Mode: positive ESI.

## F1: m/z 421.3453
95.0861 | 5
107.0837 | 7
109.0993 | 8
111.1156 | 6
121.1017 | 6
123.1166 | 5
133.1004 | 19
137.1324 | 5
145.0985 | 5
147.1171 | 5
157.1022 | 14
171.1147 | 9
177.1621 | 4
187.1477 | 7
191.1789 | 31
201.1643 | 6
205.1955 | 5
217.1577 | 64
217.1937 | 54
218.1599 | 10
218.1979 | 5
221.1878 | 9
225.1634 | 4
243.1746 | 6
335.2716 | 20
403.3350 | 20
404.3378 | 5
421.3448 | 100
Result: Ion formula C30H45O+; adduct and structure open. Estimated probability 0.98. Elutes at 13.6 min.
Annotated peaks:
421.3448 C30H45O+ (precursor)
403.3350 C30H43+ loss of H2O
335.2716 C25H35+ loss of C5H10O
243.1746 C17H23O+ loss of C13H22
225.1634 C17H21+ loss of C13H24O
221.1878 C15H25O+
217.1937 C16H25+
217.1577 C15H21O+
205.1955 C15H25+
201.1643 C15H21+
187.1477 C14H19+
177.1621 C13H21+
171.1147 C13H15+
157.1022 C12H13+
147.1171 C11H15+
137.1324 C10H17+
133.1004 C10H13+
111.1156 C8H15+
109.0993 C8H13+
107.0837 C8H11+
95.0861 C7H11+

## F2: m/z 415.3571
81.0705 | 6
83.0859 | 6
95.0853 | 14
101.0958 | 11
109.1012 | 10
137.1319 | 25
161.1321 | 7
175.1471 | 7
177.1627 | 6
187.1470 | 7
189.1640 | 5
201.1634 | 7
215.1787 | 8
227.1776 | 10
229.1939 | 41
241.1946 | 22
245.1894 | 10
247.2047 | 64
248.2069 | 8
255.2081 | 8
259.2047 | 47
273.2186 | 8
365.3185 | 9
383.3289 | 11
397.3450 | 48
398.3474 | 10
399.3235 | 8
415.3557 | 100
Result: Ion formula C28H47O2+; adduct and structure open. Estimated probability 1.00. Elutes at 13.8 min.
Annotated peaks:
415.3557 C28H47O2+ (precursor)
399.3235 C27H43O2+ loss of CH4
397.3450 C28H45O+ loss of H2O
383.3289 C27H43O+ loss of CH4O
365.3185 C27H41+ loss of CH6O2
273.2186 C19H29O+ loss of C9H18O
259.2047 C18H27O+ loss of C10H20O
255.2081 C19H27+ loss of C9H20O2
247.2047 C17H27O+ loss of C11H20O
245.1894 C17H25O+ loss of C11H22O
241.1946 C18H25+ loss of C10H22O2
229.1939 C17H25+ loss of C11H22O2
227.1776 C17H23+ loss of C11H24O2
215.1787 C16H23+
201.1634 C15H21+
187.1470 C14H19+
177.1627 C13H21+
175.1471 C13H19+
137.1319 C10H17+
109.1012 C8H13+
101.0958 C6H13O+
95.0853 C7H11+
83.0859 C6H11+
81.0705 C6H9+

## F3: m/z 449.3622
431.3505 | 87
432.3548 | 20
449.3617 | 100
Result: C28H49O4+ fits the precursor and fragments; [M+H]+ of C28H48O4. Structure not assigned. Elutes at 13.9 min.
Annotated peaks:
449.3617 C28H49O4+ (precursor)
431.3505 C28H47O3+ loss of H2O

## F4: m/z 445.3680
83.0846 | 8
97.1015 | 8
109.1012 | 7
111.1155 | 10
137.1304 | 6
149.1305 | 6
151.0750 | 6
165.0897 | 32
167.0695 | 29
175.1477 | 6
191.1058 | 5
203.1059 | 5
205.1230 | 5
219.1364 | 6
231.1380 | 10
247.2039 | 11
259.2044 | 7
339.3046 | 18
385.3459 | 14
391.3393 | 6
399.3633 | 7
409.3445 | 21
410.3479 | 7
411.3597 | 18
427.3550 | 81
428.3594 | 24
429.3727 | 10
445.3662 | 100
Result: Ion formula C29H49O3+; adduct and structure open. Estimated probability 0.95. Elutes at 13.9 min.
Candidates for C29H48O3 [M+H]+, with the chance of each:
8% CCC(CCC(C)C1CCC2C1(C)CCC1C23C=CC2(CC(O)CCC12C)OO3)C(C)C
7% CC(=CCC1=C(C)C(=O)C2(C)OC2(C)C1=O)CCCC(C)CCCC(C)CCCC(C)C
85% something else
Annotated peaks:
445.3662 C29H49O3+ (precursor)
427.3550 C29H47O2+ loss of H2O
409.3445 C29H45O+ loss of 2 H2O
399.3633 C28H47O+ loss of CH2O2
391.3393 C29H43+ loss of 3 H2O
385.3459 C27H45O+ loss of C2H4O2
339.3046 C25H39+ loss of C4H10O3
259.2044 C18H27O+ loss of C11H22O2
247.2039 C17H27O+ loss of C12H22O2
231.1380 C15H19O2+
219.1364 C14H19O2+
205.1230 C13H17O2+
203.1059 C13H15O2+
191.1058 C12H15O2+
175.1477 C13H19+
167.0695 C9H11O3+
165.0897 C10H13O2+
151.0750 C9H11O2+
137.1304 C10H17+
111.1155 C8H15+
109.1012 C8H13+
97.1015 C7H13+
83.0846 C6H11+

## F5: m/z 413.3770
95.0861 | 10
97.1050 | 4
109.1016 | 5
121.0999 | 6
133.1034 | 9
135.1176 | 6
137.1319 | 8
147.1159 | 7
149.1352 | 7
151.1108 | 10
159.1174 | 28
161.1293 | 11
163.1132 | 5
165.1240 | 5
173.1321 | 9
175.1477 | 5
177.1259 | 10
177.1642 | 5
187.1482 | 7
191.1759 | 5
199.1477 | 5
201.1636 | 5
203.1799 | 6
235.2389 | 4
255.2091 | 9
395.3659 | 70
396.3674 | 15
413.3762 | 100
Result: Ion formula C29H49O+; adduct and structure open. Estimated probability 0.99. Elutes at 14.1 min.
Annotated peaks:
413.3762 C29H49O+ (precursor)
395.3659 C29H47+ loss of H2O
255.2091 C19H27+ loss of C10H22O
235.2389 C17H31+ loss of C12H18O
201.1636 C15H21+
199.1477 C15H19+
187.1482 C14H19+
177.1642 C13H21+
177.1259 C12H17O+
175.1477 C13H19+
173.1321 C13H17+
163.1132 C11H15O+
159.1174 C12H15+
151.1108 C10H15O+
147.1159 C11H15+
137.1319 C10H17+
109.1016 C8H13+
95.0861 C7H11+

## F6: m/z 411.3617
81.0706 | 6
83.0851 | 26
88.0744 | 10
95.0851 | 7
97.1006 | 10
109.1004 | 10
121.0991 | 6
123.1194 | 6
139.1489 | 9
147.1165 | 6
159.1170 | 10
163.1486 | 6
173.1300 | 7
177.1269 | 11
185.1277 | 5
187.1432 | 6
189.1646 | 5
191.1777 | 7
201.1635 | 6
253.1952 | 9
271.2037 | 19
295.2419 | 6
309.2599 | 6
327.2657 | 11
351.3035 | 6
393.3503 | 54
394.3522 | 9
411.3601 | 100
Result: Ion formula C29H47O+; adduct and structure open. Estimated probability 1.00. Elutes at 14.2 min.
Annotated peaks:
411.3601 C29H47O+ (precursor)
393.3503 C29H45+ loss of H2O
351.3035 C26H39+ loss of C3H8O
327.2657 C23H35O+ loss of C6H12
309.2599 C23H33+ loss of C6H14O
295.2419 C22H31+ loss of C7H16O
271.2037 C19H27O+ loss of C10H20
253.1952 C19H25+ loss of C10H22O
201.1635 C15H21+
177.1269 C12H17O+
159.1170 C12H15+
147.1165 C11H15+
139.1489 C10H19+
109.1004 C8H13+
97.1006 C7H13+
95.0851 C7H11+
83.0851 C6H11+
81.0706 C6H9+

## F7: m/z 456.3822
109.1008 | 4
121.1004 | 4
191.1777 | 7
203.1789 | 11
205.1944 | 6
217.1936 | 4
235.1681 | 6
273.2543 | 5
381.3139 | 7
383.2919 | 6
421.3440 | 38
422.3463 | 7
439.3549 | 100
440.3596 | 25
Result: Ion C30H50NO2+, likely [M+NH4]+ of C30H46O2; structure open. Estimated probability 0.94. Elutes at 14.3 min.
Annotated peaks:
439.3549 C30H47O2+ loss of NH3
421.3440 C30H45O+ loss of H2O + NH3
383.2919 C26H39O2+ loss of C4H11N
381.3139 C27H41O+ loss of C3H9NO
273.2543 C20H33+ loss of C10H17NO2
235.1681 C15H23O2+
217.1936 C16H25+
205.1944 C15H25+
109.1008 C8H13+

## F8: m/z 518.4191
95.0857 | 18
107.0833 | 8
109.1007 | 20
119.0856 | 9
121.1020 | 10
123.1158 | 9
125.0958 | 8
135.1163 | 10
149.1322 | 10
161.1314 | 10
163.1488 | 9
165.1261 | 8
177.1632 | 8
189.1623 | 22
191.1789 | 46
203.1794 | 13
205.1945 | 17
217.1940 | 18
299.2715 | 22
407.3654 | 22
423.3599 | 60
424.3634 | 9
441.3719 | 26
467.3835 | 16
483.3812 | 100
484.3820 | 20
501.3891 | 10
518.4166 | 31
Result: Ion formula C32H56NO4+; adduct and structure open. Estimated probability 0.99. Elutes at 14.3 min.
Annotated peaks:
518.4166 C32H56NO4+ (precursor)
501.3891 C32H53O4+ loss of NH3
483.3812 C32H51O3+ loss of H2O + NH3
441.3719 C30H49O2+ loss of C2H7NO2
423.3599 C30H47O+ loss of C2H9NO3
407.3654 C30H47+ loss of C2H9NO4
299.2715 C22H35+
217.1940 C16H25+
205.1945 C15H25+
177.1632 C13H21+
165.1261 C11H17O+
125.0958 C8H13O+
119.0856 C9H11+
109.1007 C8H13+
95.0857 C7H11+

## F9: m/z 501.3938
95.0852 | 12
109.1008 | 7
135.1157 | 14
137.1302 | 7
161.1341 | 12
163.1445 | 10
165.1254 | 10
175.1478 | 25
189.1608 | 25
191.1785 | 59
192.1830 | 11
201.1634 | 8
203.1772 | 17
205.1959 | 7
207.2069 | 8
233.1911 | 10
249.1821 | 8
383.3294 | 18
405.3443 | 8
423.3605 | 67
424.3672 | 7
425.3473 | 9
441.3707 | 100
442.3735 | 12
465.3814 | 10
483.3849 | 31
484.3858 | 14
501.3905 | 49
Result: Ion formula C32H53O4+; adduct and structure open. Estimated probability 1.00. Elutes at 14.4 min.
Annotated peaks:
501.3905 C32H53O4+ (precursor)
483.3849 C32H51O3+ loss of H2O
441.3707 C30H49O2+ loss of C2H4O2
423.3605 C30H47O+ loss of C2H6O3
383.3294 C27H43O+ loss of C5H10O3
249.1821 C16H25O2+
233.1911 C16H25O+
205.1959 C15H25+
201.1634 C15H21+
175.1478 C13H19+
165.1254 C11H17O+
109.1008 C8H13+
95.0852 C7H11+

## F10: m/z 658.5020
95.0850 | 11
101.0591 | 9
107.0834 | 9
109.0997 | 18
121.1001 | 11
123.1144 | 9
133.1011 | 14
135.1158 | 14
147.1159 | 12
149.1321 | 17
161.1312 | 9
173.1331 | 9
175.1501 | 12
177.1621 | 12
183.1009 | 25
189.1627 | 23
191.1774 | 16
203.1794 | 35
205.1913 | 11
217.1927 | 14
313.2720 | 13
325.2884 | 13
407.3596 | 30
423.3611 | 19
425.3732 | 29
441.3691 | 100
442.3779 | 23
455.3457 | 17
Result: Ion C40H68NO6+, likely [M+NH4]+ of C40H64O6; structure open. Estimated probability 0.91. Elutes at 14.4 min.
Annotated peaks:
455.3457 C30H47O3+
441.3691 C30H49O2+
425.3732 C30H49O+
423.3611 C30H47O+
325.2884 C24H37+
313.2720 C19H37O3+
217.1927 C16H25+
183.1009 C10H15O3+
177.1621 C13H21+
173.1331 C13H17+
147.1159 C11H15+
133.1011 C10H13+
109.0997 C8H13+
101.0591 C5H9O2+
95.0850 C7H11+

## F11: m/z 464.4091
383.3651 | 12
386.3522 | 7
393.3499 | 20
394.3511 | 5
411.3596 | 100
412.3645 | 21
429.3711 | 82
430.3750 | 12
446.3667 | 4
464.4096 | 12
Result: Ion C29H54NO3+, likely [M+NH4]+ of C29H50O3; structure open. Estimated probability 0.95. Elutes at 14.5 min.
Annotated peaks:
464.4096 C29H54NO3+ (precursor)
429.3711 C29H49O2+ loss of H2O + NH3
411.3596 C29H47O+ loss of 2 H2O + NH3
393.3499 C29H45+ loss of H9NO3
383.3651 C28H47+ loss of CH7NO3

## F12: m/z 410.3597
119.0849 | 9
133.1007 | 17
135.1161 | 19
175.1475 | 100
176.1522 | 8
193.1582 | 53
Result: Ion formula C25H48NO3+; adduct and structure open. Estimated probability 0.97. Elutes at 14.5 min.
Annotated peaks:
193.1582 C13H21O+
175.1475 C13H19+
133.1007 C10H13+
119.0849 C9H11+

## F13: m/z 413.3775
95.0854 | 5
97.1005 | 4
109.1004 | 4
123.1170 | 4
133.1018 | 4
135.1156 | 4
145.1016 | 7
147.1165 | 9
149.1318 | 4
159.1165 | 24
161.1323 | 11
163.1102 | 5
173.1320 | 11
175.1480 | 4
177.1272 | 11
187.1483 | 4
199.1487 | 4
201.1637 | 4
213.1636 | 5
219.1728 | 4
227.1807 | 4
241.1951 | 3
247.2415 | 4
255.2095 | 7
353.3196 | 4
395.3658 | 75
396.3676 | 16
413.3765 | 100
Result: Level 3: related to the [M+H-H2O]+ ion of 7alpha-Hydroxycholesterol, CC(C)CCCC(C)C1CCC2C3C(O)C=C4CC(O)CCC4(C)C3CCC12C, with +C2H4 (+28.0313 Da). That gives C29H49O+. The scaffold is a hypothesis. Elutes at 14.5 min.
Annotated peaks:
413.3765 C29H49O+ (precursor)
395.3658 C29H47+ loss of H2O
353.3196 C26H41+ loss of C3H8O
255.2095 C19H27+ loss of C10H22O
247.2415 C18H31+ loss of C11H18O
241.1951 C18H25+ loss of C11H24O
227.1807 C17H23+ loss of C12H26O
219.1728 C15H23O+ loss of C14H26
213.1636 C16H21+
201.1637 C15H21+
199.1487 C15H19+
187.1483 C14H19+
177.1272 C12H17O+
175.1480 C13H19+
173.1320 C13H17+
163.1102 C11H15O+
159.1165 C12H15+
147.1165 C11H15+
145.1016 C11H13+
133.1018 C10H13+
109.1004 C8H13+
97.1005 C7H13+
95.0854 C7H11+

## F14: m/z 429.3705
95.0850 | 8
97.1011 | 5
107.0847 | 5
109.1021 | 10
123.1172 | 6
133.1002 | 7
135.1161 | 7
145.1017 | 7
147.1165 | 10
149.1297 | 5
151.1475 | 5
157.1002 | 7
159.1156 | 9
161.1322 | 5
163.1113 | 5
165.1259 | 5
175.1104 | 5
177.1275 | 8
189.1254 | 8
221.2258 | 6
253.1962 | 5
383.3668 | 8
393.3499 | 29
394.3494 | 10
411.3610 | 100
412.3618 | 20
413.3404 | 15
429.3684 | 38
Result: Ion formula C29H49O2+; adduct and structure open. Estimated probability 1.00. May be an in-source fragment of F11. Elutes at 14.5 min.
Annotated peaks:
429.3684 C29H49O2+ (precursor)
413.3404 C28H45O2+ loss of CH4
411.3610 C29H47O+ loss of H2O
393.3499 C29H45+ loss of 2 H2O
383.3668 C28H47+ loss of CH2O2
221.2258 C16H29+
189.1254 C13H17O+
177.1275 C12H17O+
175.1104 C12H15O+
165.1259 C11H17O+
163.1113 C11H15O+
159.1156 C12H15+
157.1002 C12H13+
151.1475 C11H19+
147.1165 C11H15+
145.1017 C11H13+
133.1002 C10H13+
109.1021 C8H13+
107.0847 C8H11+
97.1011 C7H13+
95.0850 C7H11+

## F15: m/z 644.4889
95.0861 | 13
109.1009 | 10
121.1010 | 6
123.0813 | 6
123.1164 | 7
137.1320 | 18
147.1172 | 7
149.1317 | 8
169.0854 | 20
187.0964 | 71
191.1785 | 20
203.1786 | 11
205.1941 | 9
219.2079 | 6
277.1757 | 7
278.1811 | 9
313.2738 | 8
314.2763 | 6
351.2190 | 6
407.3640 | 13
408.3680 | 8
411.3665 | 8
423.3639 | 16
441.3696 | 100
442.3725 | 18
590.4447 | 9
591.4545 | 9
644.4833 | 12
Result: Ion C39H66NO6+, likely [M+NH4]+ of C39H62O6; structure open. Class: Prenol lipids. Estimated probability 0.97. Elutes at 14.6 min.
Annotated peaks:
644.4833 C39H66NO6+ (precursor)
591.4545 C36H63O6+ loss of C3H3N
590.4447 C35H60NO6+ loss of C4H6
441.3696 C30H49O2+
423.3639 C30H47O+
407.3640 C30H47+
313.2738 C19H37O3+
219.2079 C16H27+
205.1941 C15H25+
187.0964 C9H15O4+
169.0854 C9H13O3+
147.1172 C11H15+
137.1320 C10H17+
123.0813 C8H11O+
109.1009 C8H13+
95.0861 C7H11+

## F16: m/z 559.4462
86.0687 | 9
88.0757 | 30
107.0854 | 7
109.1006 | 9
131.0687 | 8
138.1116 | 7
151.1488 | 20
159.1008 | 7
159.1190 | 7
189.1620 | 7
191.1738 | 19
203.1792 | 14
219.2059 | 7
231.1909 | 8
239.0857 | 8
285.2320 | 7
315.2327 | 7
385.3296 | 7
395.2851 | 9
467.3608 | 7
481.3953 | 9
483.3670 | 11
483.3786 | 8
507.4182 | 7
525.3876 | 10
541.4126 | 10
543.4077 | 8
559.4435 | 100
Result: Ion formula C34H59N2O4+; adduct and structure open. This ion alone may not settle the call. Estimated probability 0.97. Elutes at 14.6 min.
Annotated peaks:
559.4435 C34H59N2O4+ (precursor)
507.4182 C30H55N2O4+ loss of C4H4
483.3786 C32H51O3+ loss of C2H8N2O
481.3953 C28H53N2O4+ loss of C6H6
395.2851 C22H39N2O4+ loss of C12H20
385.3296 C23H45O4+ loss of C11H14N2
315.2327 C21H31O2+
285.2320 C19H29N2+
219.2059 C11H27N2O2+
159.1008 C8H15O3+
151.1488 C11H19+
131.0687 C6H11O3+
109.1006 C8H13+
107.0854 C8H11+
88.0757 C4H10NO+

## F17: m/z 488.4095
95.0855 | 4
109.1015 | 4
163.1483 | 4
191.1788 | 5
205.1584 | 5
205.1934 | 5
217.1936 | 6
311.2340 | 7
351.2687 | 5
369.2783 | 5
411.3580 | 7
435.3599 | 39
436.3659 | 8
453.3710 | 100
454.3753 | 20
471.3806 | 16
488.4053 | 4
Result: Ion C31H54NO3+, likely [M+NH4]+ of C31H50O3; structure open. Estimated probability 0.99. Elutes at 14.6 min.
Annotated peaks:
488.4053 C31H54NO3+ (precursor)
471.3806 C31H51O3+ loss of NH3
453.3710 C31H49O2+ loss of H2O + NH3
435.3599 C31H47O+ loss of 2 H2O + NH3
411.3580 C29H47O+ loss of C2H7NO2
217.1936 C16H25+
205.1934 C15H25+
205.1584 C14H21O+
109.1015 C8H13+
95.0855 C7H11+

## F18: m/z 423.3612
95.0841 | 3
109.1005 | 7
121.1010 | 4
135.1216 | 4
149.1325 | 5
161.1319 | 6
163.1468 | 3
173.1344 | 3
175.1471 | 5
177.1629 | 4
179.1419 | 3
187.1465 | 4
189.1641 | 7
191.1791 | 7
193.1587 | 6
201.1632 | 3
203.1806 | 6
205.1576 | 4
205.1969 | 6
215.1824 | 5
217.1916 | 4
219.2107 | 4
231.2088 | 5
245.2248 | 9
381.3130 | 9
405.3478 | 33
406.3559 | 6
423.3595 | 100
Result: Ion formula C30H47O+; adduct and structure open. Estimated probability 1.00. May be an in-source fragment of F15. Elutes at 14.6 min.
Annotated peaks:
423.3595 C30H47O+ (precursor)
405.3478 C30H45+ loss of H2O
381.3130 C27H41O+ loss of C3H6
245.2248 C18H29+ loss of C12H18O
231.2088 C17H27+ loss of C13H20O
219.2107 C16H27+
205.1969 C15H25+
205.1576 C14H21O+
201.1632 C15H21+
193.1587 C13H21O+
187.1465 C14H19+
179.1419 C12H19O+
177.1629 C13H21+
175.1471 C13H19+
109.1005 C8H13+
95.0841 C7H11+

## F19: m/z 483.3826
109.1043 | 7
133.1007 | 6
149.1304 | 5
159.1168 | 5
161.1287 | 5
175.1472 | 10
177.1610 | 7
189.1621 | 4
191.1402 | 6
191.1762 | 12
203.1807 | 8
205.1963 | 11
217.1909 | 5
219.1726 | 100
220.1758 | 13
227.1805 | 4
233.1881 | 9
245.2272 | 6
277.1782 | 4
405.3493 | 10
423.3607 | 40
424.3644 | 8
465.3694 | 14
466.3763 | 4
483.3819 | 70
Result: Ion formula C32H51O3+; adduct and structure open. Estimated probability 0.92. Elutes at 14.7 min.
Annotated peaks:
483.3819 C32H51O3+ (precursor)
465.3694 C32H49O2+ loss of H2O
423.3607 C30H47O+ loss of C2H4O2
405.3493 C30H45+ loss of C2H6O3
277.1782 C17H25O3+
245.2272 C18H29+
233.1881 C16H25O+
227.1805 C17H23+
219.1726 C15H23O+
205.1963 C15H25+
175.1472 C13H19+
159.1168 C12H15+
133.1007 C10H13+

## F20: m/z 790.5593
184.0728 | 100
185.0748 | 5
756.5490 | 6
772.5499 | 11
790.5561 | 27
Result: Ion C42H81NO10P+, likely [M+H]+ of C42H80NO10P; structure open. Class: Glycerophospholipids. Estimated probability 0.92. Elutes at 14.7 min.
Annotated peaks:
790.5561 C42H81NO10P+ (precursor)
772.5499 C42H79NO9P+ loss of H2O
184.0728 C5H15NO4P+

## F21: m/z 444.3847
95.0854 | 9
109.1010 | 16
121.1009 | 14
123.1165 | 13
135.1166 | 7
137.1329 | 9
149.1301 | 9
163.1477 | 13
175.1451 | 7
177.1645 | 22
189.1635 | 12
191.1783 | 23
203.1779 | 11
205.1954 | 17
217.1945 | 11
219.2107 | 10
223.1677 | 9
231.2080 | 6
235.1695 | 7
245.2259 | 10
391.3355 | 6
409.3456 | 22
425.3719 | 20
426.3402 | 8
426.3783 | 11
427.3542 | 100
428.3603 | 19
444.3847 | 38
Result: Ion formula C29H50NO2+; adduct and structure open. Estimated probability 1.00. Elutes at 14.7 min.
Annotated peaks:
444.3847 C29H50NO2+ (precursor)
427.3542 C29H47O2+ loss of NH3
409.3456 C29H45O+ loss of H2O + NH3
391.3355 C29H43+ loss of 2 H2O + NH3
245.2259 C18H29+ loss of C11H21NO2
235.1695 C15H23O2+
231.2080 C17H27+
223.1677 C14H23O2+
219.2107 C16H27+
217.1945 C16H25+
205.1954 C15H25+
177.1645 C13H21+
137.1329 C10H17+
109.1010 C8H13+
95.0854 C7H11+

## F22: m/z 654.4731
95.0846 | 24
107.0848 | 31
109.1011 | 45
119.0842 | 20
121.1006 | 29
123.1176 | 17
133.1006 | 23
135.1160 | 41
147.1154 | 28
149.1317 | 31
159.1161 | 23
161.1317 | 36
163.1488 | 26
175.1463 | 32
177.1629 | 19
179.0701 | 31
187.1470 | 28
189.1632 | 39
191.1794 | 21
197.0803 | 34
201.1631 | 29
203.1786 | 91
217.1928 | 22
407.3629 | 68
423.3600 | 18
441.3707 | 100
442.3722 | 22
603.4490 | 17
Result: Ion C40H64NO6+, likely [M+NH4]+ of C40H60O6; structure open. Estimated probability 0.93. Elutes at 14.7 min.
Annotated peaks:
441.3707 C30H49O2+
423.3600 C30H47O+
407.3629 C30H47+
217.1928 C16H25+
201.1631 C15H21+
197.0803 C10H13O4+
187.1470 C14H19+
179.0701 C10H11O3+
177.1629 C13H21+
175.1463 C13H19+
159.1161 C12H15+
147.1154 C11H15+
133.1006 C10H13+
119.0842 C9H11+
109.1011 C8H13+
107.0848 C8H11+
95.0846 C7H11+

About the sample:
Source given for the study: eudicotyledons
Acquired on: Maxis II q-TOF
Preparation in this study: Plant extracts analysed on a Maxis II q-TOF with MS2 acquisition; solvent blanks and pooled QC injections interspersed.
Dataset: Various plant parts
Repository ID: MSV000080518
